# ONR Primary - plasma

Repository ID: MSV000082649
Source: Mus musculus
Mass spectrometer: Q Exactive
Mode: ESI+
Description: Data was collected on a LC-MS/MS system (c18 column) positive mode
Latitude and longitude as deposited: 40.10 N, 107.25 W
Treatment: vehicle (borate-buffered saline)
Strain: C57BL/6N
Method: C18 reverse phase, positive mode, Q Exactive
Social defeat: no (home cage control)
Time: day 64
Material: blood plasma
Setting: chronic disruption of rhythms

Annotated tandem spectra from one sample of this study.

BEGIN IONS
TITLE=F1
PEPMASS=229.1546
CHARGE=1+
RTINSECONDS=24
58.0655 17 C3H8N+
60.0812 61 C3H10N+
70.0654 136 C4H8N+
86.0962 12 C5H12N+
98.0967 11 C6H12N+
114.0548 16 C5H8NO2+
124.0756 18 C7H10NO+
127.0323 107
132.0655 7 C5H10NO3+
142.0862 153 C7H12NO2+
170.0810 11 C8H12NO3+
186.1053 46
203.0101 15
229.1546 999 C11H21N2O3+ precursor
END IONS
The ion is C11H21N2O3+. Class: Carboxylic acids and derivatives. (p = 0.99).
Possible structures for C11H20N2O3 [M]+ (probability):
- Tmap, CC(C(=O)N1CCCC1C(=O)[O-])[N+](C)(C)C 30%
- something else 70%

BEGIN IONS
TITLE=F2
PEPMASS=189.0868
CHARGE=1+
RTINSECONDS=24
56.0500 178 C3H6N+
56.9652 32
58.0656 86 C3H8N+
70.0654 48 C4H8N+
74.0602 33
84.0684 24
102.0549 999 C4H8NO2+
103.0581 29
114.0549 57 C5H8NO2+
116.0708 23
130.0736 46
132.0655 33
141.0350 22
143.0814 112 C6H11N2O2+
147.0139 22
160.0605 26
177.0278 40
189.0874 168 C7H13N2O4+ precursor
END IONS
The ion is C7H13N2O4+. Class: Carboxylic acids and derivatives. May be an in-source fragment. (p = 1.00)

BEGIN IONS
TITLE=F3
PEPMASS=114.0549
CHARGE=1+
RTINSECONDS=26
56.0499 662 C3H6N+
56.9653 79
58.0291 68 C2H4NO+
68.0497 60 C4H6N+
70.0654 115 C4H8N+
72.9374 420
86.0601 999 C4H8NO+
87.0635 21
90.9476 162
108.9582 33
114.0549 211 C5H8NO2+ precursor
END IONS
The ion is C5H8NO2+. (p = 1.00)

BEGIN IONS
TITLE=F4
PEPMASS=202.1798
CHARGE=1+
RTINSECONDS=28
62.0604 197 C2H8NO+
70.0652 56
71.0607 22
84.0807 13 C5H10N+
85.0649 28 C5H9O+
102.0913 552 C5H12NO+
114.0554 12
116.0706 40
123.1166 35 C9H15+
132.0649 41
146.1174 29 C7H16NO2+
160.0606 53
171.0627 25
202.1800 999 C11H24NO2+ precursor
END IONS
Formula C11H23NO2, ion [M+H]+. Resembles 4-Hydroxy-1-(2-hydroxyethyl)-2,2,6,6-tetramethylpiperidine (CC1(C)CC(O)CC(C)(C)N1CCO) but not peak for peak; possibly an isomer.

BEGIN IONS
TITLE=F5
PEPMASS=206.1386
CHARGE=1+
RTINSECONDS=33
58.0656 134 C3H8N+
59.0496 26 C3H7O+
69.0702 44 C5H9+
74.0238 122 C2H4NO2+
76.0759 999 C3H10NO+
85.0648 51 C5H9O+
86.0600 21 C4H8NO+
95.0491 49 C6H7O+
102.0549 244 C4H8NO2+
103.0753 66 C5H11O2+
170.1174 168 C9H16NO2+
175.0315 31
188.1279 345 C9H18NO3+
206.1385 577 C9H20NO4+ precursor
END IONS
Neutral formula C9H19NO4 ([M+H]+); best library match Dexpanthenol, SMILES CC(C)(CO)C(O)C(=O)NCCCO.

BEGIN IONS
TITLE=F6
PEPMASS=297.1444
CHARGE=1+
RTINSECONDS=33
84.0808 150 C5H10N+
86.0967 20 C5H12N+
110.0964 14
126.0549 99 C6H8NO2+
126.0913 19 C7H12NO+
130.0860 60 C6H12NO2+
132.0655 39 C5H10NO3+
133.0689 38
134.0699 17
160.0604 38 C6H10NO4+
161.0641 40
162.0647 44
163.0683 22
192.1017 417 C11H14NO2+
194.1175 45 C11H16NO2+
210.1119 81 C11H16NO3+
255.1337 86 C12H19N2O4+
297.1439 999 C14H21N2O5+ precursor
END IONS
Ion C14H21N2O5+, likely [M+H]+ of C14H20N2O5; structure open. Class: Carboxylic acids and derivatives. (p = 0.94).
Possible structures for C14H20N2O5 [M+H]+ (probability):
- CC(=O)NC(CCCCn1cc(O)c(=O)cc1C)C(=O)O (in silico) 7%
- CC(=O)NC(CCCCn1ccc(=O)c(O)c1C)C(=O)O (in silico) 5%
- CC(=O)NC(CCCCNCC(=O)c1ccco1)C(=O)O (in silico) 4%
- something else 84%

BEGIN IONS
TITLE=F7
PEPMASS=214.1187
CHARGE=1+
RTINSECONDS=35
70.0656 27
72.0811 279 C4H10N+
83.0607 37
87.0554 238 C3H7N2O+
108.0813 27
116.0704 112 C5H10NO2+
125.1074 165 C7H13N2+
127.1227 40
168.1132 999 C8H14N3O+
169.1163 49
171.1137 82 C8H15N2O2+
214.1187 893 C9H16N3O3+ precursor
END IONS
Ion C9H16N3O3+, likely [M+H]+ of C9H15N3O3; structure open. Class: Carboxylic acids and derivatives. (p = 0.94)

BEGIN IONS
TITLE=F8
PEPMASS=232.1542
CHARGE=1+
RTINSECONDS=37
60.0812 84 C3H10N+
85.0285 999 C4H5O2+
86.0318 31
173.0808 183 C8H13O4+
232.1543 346 C11H22NO4+ precursor
END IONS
[M+H]+ of CAR 4:0, C11H21NO4; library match, given at the level the spectrum supports. Branching and the place of the chain on the backbone are not determined.

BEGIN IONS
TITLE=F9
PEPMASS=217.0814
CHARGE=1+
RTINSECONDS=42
56.0497 71 C3H6N+
102.0548 999 C4H8NO2+
130.0497 44 C5H8NO3+
143.0819 301 C6H11N2O2+
145.0980 44 C6H13N2O2+
171.0765 54 C7H11N2O3+
178.2319 52
189.0871 729 C7H13N2O4+
END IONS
Ion C8H13N2O5+, likely [M+H]+ of C8H12N2O5; structure open. (p = 0.87).
Possible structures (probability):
- 2-[4-(carboxymethyl)-3-oxopiperazin-1-yl]acetic acid, O=C(O)CN1CCN(CC(=O)O)C(=O)C1 as [M+H]+ 19%
- Ethylenediaminetriacetic acid, O=C(O)CNCCN(CC(=O)O)CC(=O)O as [M+H-H2O]+ 13%
- CC(C(=O)O)N1CC(C(=O)O)NCC1=O as [M+H]+ (in silico) 3%
- something else 65%

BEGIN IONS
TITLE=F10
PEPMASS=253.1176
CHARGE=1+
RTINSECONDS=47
60.0449 524 C2H6NO+
111.0474 26
120.0808 829 C8H10N+
121.0848 35
166.0862 999 C9H12NO2+
207.1121 195 C11H15N2O2+
235.1075 35 C12H15N2O3+
253.1180 147 C12H17N2O4+ precursor
END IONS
Level 3: C12H16N2O4 | [M+H]+ | Ser-phe or isomer | NC(CO)C(=O)NC(Cc1ccccc1)C(=O)O. (Organic acids and derivatives > Carboxylic acids and derivatives)

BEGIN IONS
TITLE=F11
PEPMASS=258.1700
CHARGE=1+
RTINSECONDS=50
58.0655 999 C3H8N+
66.9886 26
81.0700 52 C6H9+
84.0806 49 C5H10N+
104.1071 138 C5H14NO+
123.1169 341 C9H15+
140.1434 33
166.1359 29
223.8347 36
258.1693 836 C13H24NO4+ precursor
END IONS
Ion C13H24NO4+, likely [M+H]+ of C13H23NO4; structure open. (p = 0.99).
Possible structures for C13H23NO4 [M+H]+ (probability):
- 4-oxo-4-(2,2,6,6-tetramethylpiperidin-4-yl)oxybutanoic acid, CC1(C)CC(OC(=O)CCC(=O)O)CC(C)(C)N1 39%
- COC(=O)CC(=O)OC1CC(C)(C)NC(C)(C)C1 7%
- something else 54%

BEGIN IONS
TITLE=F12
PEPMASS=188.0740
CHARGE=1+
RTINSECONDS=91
57.0703 99 C4H9+
58.9954 163 C2H3S+
84.0808 930 C5H10N+
86.0060 100 C3H4NS+
86.9899 170 C3H3OS+
105.0003 181 C3H5O2S+
118.0648 67 C8H8N+
142.0684 632 C7H12NS+
144.0807 56
146.0598 249
188.0737 999 C8H14NO2S+ precursor
END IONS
Ion C8H14NO2S+, likely [M+H]+ of C8H13NO2S; structure open. Class: Carboxylic acids and derivatives. (p = 0.90).
Possible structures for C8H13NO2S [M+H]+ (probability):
- 2-butan-2-yl-4,5-dihydro-1,3-thiazole-4-carboxylic acid, CCC(C)C1=NC(C(=O)O)CS1 34%
- CCCCC1=NC(C(=O)O)CS1 (in silico) 11%
- something else 55%

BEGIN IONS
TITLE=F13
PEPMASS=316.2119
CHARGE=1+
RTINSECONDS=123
52.9445 43
62.0606 55 C2H8NO+
102.0914 999 C5H12NO+
123.1166 191 C9H15+
188.0656 53
241.9446 44
316.2102 379 C16H30NO5+ precursor
END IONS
Ion C16H30NO5+, likely [M+H]+ of C16H29NO5; structure open. Class: Fatty Acyls. (p = 0.94).
Possible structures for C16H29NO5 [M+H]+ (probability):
- COC(=O)CCC(=O)OCCN1C(C)(C)CC(O)CC1(C)C 10%
- CC1(C)CC(OC(=O)CCCC(=O)O)CC(C)(C)N1CCO (in silico) 4%
- COC(=O)CCC(=O)OC1CC(C)(C)N(CCO)C(C)(C)C1 (in silico) 4%
- something else 82%

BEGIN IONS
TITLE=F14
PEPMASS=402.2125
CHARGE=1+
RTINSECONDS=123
78.0601 60
81.0701 67 C6H9+
101.8955 53
123.1169 129 C9H15+
145.0496 233 C6H9O4+
202.1070 999 C9H16NO4+
317.2387 55
376.2146 59
402.2084 373 C19H32NO8+ precursor
END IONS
Ion C19H32NO8+, likely [M+H]+ of C19H31NO8; structure open. Class: Carboxylic acids and derivatives. (p = 0.96).
Possible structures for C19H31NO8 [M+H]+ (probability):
- CC1(C)CC(OC(=O)CCC(=O)O)CC(C)(C)N1CCOC(=O)CCC(=O)O (in silico) 22%
- something else 78%

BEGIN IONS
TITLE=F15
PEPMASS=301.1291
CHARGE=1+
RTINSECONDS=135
112.9520 44
114.0665 62 C4H8N3O+
144.0808 55 C10H10N+
146.0602 480 C9H8NO+
170.0603 62 C11H8NO+
188.0706 999 C11H10NO2+
199.0947 50
301.1294 223 C15H17N4O3+ precursor
END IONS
Formula C15H16N4O3 ([M+H]+), rings plus double bonds: 10. No structure assigned.

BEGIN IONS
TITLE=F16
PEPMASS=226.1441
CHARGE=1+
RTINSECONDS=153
67.0547 90 C5H7+
69.0702 103 C5H9+
73.9529 56
76.0395 382 C2H6NO2+
81.0699 134 C6H9+
90.9770 67
107.0851 70 C8H11+
109.1013 999 C8H13+
123.1169 474 C9H15+
146.0387 63
180.1382 282 C11H18NO+
203.9374 72
226.1431 94 C12H20NO3+ precursor
END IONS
The ion is C12H20NO3+. Class: Carboxylic acids and derivatives. (p = 1.00)

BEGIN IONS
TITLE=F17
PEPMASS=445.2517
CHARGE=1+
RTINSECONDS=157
70.0654 54 C4H8N+
72.0811 644 C4H10N+
86.0965 99 C5H12N+
91.9101 77
91.9148 92
115.0499 71 C4H7N2O2+
115.9148 57
129.1022 249 C6H13N2O+
158.0925 264 C6H12N3O2+
168.0123 64
175.1189 284 C6H15N4O2+
243.1467 112
346.3310 60
445.2530 999 C17H33N8O6+ precursor
END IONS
Ion C17H33N8O6+, likely [M+H]+ of C17H32N8O6; structure open. Class: Polypeptides. (p = 0.91)

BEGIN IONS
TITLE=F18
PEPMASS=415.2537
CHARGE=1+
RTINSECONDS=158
57.9089 32
74.9945 33
87.0441 62 C4H7O2+
89.0598 999 C4H9O2+
123.1168 65 C9H15+
133.0859 536 C6H13O3+
159.0644 40 C7H11O4+
177.1130 80 C8H17O4+
216.1238 161
END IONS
Nonaethylene glycol, OCCOCCOCCOCCOCCOCCOCCOCCOCCO; C18H38O10, [M+H]+. No standard was run. Class: Organooxygen compounds. (p = 0.90).
Possible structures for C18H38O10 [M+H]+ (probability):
- Nonaethylene glycol, OCCOCCOCCOCCOCCOCCOCCOCCOCCO 90%
- something else 10%

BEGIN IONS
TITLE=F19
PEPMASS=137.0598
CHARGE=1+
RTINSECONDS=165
67.0547 42 C5H7+
79.0544 115 C6H7+
81.0700 434 C6H9+
91.0542 119 C7H7+
98.9173 21
109.0648 999 C7H9O+
110.0682 24
119.0489 33
137.0598 150 C8H9O2+ precursor
END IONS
The ion is C8H9O2+. (p = 1.00)

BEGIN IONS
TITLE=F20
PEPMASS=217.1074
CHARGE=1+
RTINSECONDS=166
55.0547 45 C4H7+
83.0494 146 C5H7O+
83.0858 35
85.0648 32
87.0443 41 C4H7O2+
89.0233 36
101.0598 47 C5H9O2+
111.0440 286 C6H7O2+
113.0597 27
127.0754 35
129.0544 104 C6H9O3+
155.0703 999 C8H11O3+
156.0739 24
173.0806 118 C8H13O4+
186.9866 25
199.0960 37
217.1073 489 C10H17O5+ precursor
END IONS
Ion C10H17O5+, likely [M+H]+ of C10H16O5; structure open. (p = 0.88).
Possible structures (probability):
- Lactone G (AA-DEG), O=C1CCCCC(=O)OCCOCCO1 as [M+H]+ 30%
- bis(2-hydroxyethyl) hexanedioate, O=C(CCCCC(=O)OCCO)OCCO as [M+H-H2O]+ 14%
- something else 56%

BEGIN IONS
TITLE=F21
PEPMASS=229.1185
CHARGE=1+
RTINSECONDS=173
86.0965 999 C5H12N+
88.0394 168 C3H6NO2+
100.0395 32
129.8248 20
138.0916 51 C8H12NO+
141.1024 222 C7H13N2O+
156.1021 220 C8H14NO2+
183.1131 125 C9H15N2O2+
184.0969 32
201.1234 693 C9H17N2O3+
202.1279 29
END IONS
The ion is C10H17N2O4+. Class: Carboxylic acids and derivatives. (p = 1.00)

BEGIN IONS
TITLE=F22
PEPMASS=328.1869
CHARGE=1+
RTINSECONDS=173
55.0546 28
72.0811 693 C4H10N+
86.0966 205 C5H12N+
141.1028 45 C7H13N2O+
156.1018 29
165.8917 22
183.1131 28
201.1234 999 C9H17N2O3+
229.1187 273 C10H17N2O4+
301.2106 23
END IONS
The ion is C15H26N3O5+. (p = 0.93)

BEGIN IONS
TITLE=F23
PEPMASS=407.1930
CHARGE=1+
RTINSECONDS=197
70.0655 999 C4H8N+
91.9150 54
120.0808 83 C8H10N+
127.0865 98 C6H11N2O+
155.0813 419 C7H11N2O2+
166.0864 235 C9H12NO2+
186.2102 44
202.7708 59
242.1135 181 C10H16N3O4+
253.1181 80 C12H17N2O4+
END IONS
Ion C19H27N4O6+, likely [M+H]+ of C19H26N4O6; structure open. Class: Polypeptides. (p = 0.99).
Possible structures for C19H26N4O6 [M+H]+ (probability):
- O=C(CNC(=O)C1CCCN1)NC(CO)C(=O)NC(Cc1ccccc1)C(=O)O (in silico) 19%
- something else 81%

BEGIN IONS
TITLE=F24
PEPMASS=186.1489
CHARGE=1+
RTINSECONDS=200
56.0499 300 C3H6N+
57.9258 37
65.0469 37
67.0545 85 C5H7+
69.0703 82 C5H9+
70.0656 37
84.9598 71
88.0218 74
109.1012 353 C8H13+
154.1226 999 C9H16NO+
155.1269 60
186.1487 750 C10H20NO2+ precursor
END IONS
Ion C10H20NO2+, likely [M+H]+ of C10H19NO2; structure open. (p = 0.94).
Possible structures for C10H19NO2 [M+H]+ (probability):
- methyl 2-[1-(aminomethyl)cyclohexyl]acetate, COC(=O)CC1(CN)CCCCC1 50%
- something else 50%

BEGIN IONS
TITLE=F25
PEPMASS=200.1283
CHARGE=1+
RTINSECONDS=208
55.0548 259 C4H7+
74.0968 403 C4H12N+
76.0395 815 C2H6NO2+
81.0701 86 C6H9+
83.0859 311 C6H11+
97.1011 999 C7H13+
100.0758 95 C5H10NO+
117.1317 69
125.0964 368 C8H13O+
156.1743 79
182.1545 289
200.1281 160 C10H18NO3+ precursor
END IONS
The ion is C10H18NO3+. Class: Carboxylic acids and derivatives. (p = 1.00)

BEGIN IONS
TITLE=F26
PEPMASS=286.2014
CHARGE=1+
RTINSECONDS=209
51.0380 42
60.0812 110 C3H10N+
85.0286 999 C4H5O2+
137.1691 53
184.0975 63 C9H14NO3+
286.2000 365 C15H28NO4+ precursor
END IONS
The ion is C15H28NO4+. (p = 0.94)

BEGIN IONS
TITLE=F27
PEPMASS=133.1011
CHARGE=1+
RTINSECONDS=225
53.0389 26
55.0548 37
72.9373 29
79.0545 29
82.9284 26
91.0542 313 C7H7+
92.9003 40
105.0698 999 C8H9+
106.0726 27
131.0856 48
133.1010 913 C10H13+ precursor
END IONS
The ion is C10H13+. (p = 1.00)

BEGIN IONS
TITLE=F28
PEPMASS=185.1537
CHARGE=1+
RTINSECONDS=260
55.0546 35
67.0546 604 C5H7+
69.0702 140 C5H9+
71.0493 233 C4H7O+
81.0700 228 C6H9+
83.0855 169 C6H11+
84.9597 260
85.0649 204 C5H9O+
93.0698 310 C7H9+
95.0853 48 C7H11+
97.1010 92 C7H13+
107.0856 334 C8H11+
109.1011 999 C8H13+
121.1011 165 C9H13+
123.1167 108 C9H15+
149.1325 371 C11H17+
162.0074 93
185.1536 519 C11H21O2+ precursor
END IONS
The ion is C11H21O2+. (p = 1.00).
Possible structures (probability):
- undecane-2,10-dione, CC(=O)CCCCCCCC(C)=O as [M+H]+ 11%
- 4,6-dihydroxy-9-methyldecan-2-one, CC(=O)CC(O)CC(O)CCC(C)C as [M+H-H2O]+ 4%
- something else 85%

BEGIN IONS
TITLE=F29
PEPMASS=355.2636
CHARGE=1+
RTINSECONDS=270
81.0699 53 C6H9+
95.0857 40 C7H11+
105.0700 58 C8H9+
109.1015 38 C8H13+
121.1014 53 C9H13+
131.0847 47 C10H11+
135.1168 53 C10H15+
145.1005 42 C11H13+
147.1167 65 C11H15+
149.0977 29
159.1170 174 C12H15+
161.1325 56 C12H17+
175.1491 32
185.1322 45 C14H17+
213.1639 49 C16H21+
337.2515 57 C24H33O+
355.2628 999 C24H35O2+ precursor
END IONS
The ion is C24H35O2+. Class: Steroids and steroid derivatives. (p = 1.00)
